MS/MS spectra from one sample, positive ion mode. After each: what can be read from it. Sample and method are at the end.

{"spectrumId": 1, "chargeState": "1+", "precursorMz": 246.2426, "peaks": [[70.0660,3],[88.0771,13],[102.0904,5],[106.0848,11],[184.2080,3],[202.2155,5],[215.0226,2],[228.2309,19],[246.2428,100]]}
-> The ion is C14H32NO2+. Estimated probability 1.00. tR 4.6 min.
Peak assignments: 184.2080 C12H26N+; 202.2155 C12H28NO+; 228.2309 C14H30NO+; 246.2428 C14H32NO2+ (precursor)

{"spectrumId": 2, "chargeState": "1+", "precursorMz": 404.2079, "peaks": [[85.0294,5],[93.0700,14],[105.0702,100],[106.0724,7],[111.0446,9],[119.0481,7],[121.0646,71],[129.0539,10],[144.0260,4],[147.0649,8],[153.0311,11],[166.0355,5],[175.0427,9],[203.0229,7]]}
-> Likely formula C22H26O6 ([M+NH4]+, ion C22H30NO6+). Estimated probability 0.93. tR 5.3 min.
Peak assignments: 85.0294 C4H5O2+; 93.0700 C7H9+; 105.0702 C8H9+; 111.0446 C6H7O2+; 119.0481 C8H7O+; 121.0646 C8H9O+; 129.0539 C6H9O3+; 147.0649 C6H11O4+; 166.0355 C4H8NO6+
Chance of each structure for C22H26O6 [M+NH4]+: Cc1ccc(C2OC3COC(c4ccc(C)cc4)OC3C(C(O)CO)O2)cc1, p=0.47; Cc1ccc(C2OCC(C(O)C(O)C3COC(c4ccc(C)cc4)O3)O2)cc1, p=0.09; Cc1ccccc1C1OC2COC(c3ccccc3C)OC2C(C(O)CO)O1, p=0.04; Cc1ccc(C2OCC(C3OC(c4ccc(C)cc4)OC3C(O)CO)O2)cc1, p=0.03; something else, p=0.37

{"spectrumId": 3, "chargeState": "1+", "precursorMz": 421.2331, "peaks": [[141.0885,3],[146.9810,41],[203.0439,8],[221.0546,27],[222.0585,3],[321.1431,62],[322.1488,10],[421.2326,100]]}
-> Likely formula C18H39O7P ([M+Na]+, ion C18H39NaO7P+). Class: Organic phosphoric acids and derivatives. Estimated probability 0.99. tR 11.8 min.
Peak assignments: 141.0885 C6H14NaO2+; 146.9810 C2H5NaO4P+; 203.0439 C6H13NaO4P+; 221.0546 C6H15NaO5P+; 321.1431 C12H27NaO6P+; 421.2326 C18H39NaO7P+ (precursor)

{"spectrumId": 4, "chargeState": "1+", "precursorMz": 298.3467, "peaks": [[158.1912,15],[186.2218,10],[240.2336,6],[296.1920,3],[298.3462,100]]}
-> The ion is C20H44N+. Class: Organonitrogen compounds. Estimated probability 1.00. tR 12.1 min.
Peak assignments: 158.1912 C10H24N+; 186.2218 C12H28N+; 298.3462 C20H44N+ (precursor)

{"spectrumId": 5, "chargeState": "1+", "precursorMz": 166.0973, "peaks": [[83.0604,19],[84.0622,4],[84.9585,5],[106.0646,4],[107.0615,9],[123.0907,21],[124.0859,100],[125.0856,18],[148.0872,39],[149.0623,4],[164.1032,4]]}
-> Likely formula C8H11N3O ([M+H]+, ion C8H12N3O+). Class: Organonitrogen compounds. Estimated probability 0.92. tR 12.1 min.
Peak assignments: 83.0604 C4H7N2+; 106.0646 C7H8N+; 107.0615 C6H7N2+; 123.0907 C7H11N2+; 124.0859 C6H10N3+; 148.0872 C8H10N3+
Chance of each structure for C8H11N3O [M+H]+: N-(4,6-dimethylpyrimidin-2-yl)acetamide, CC(=O)Nc1nc(C)cc(C)n1, p=0.05; N-(2,5-dimethylpyrimidin-4-yl)acetamide, CC(=O)Nc1nc(C)ncc1C (in silico), p=0.05; something else, p=0.90

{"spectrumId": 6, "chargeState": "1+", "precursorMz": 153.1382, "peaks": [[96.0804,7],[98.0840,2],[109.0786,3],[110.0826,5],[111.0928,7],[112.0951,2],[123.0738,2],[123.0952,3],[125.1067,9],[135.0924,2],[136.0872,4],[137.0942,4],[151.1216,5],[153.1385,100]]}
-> The ion is C9H17N2+. Class: Azepanes. Estimated probability 0.99. tR 12.2 min.
Peak assignments: 96.0804 C6H10N+; 111.0928 C6H11N2+; 125.1067 C7H13N2+; 153.1385 C9H17N2+ (precursor)

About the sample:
Instrument: maXis
Run type: blank
Method: C18 RP-UPLC maXis Impact positive mode
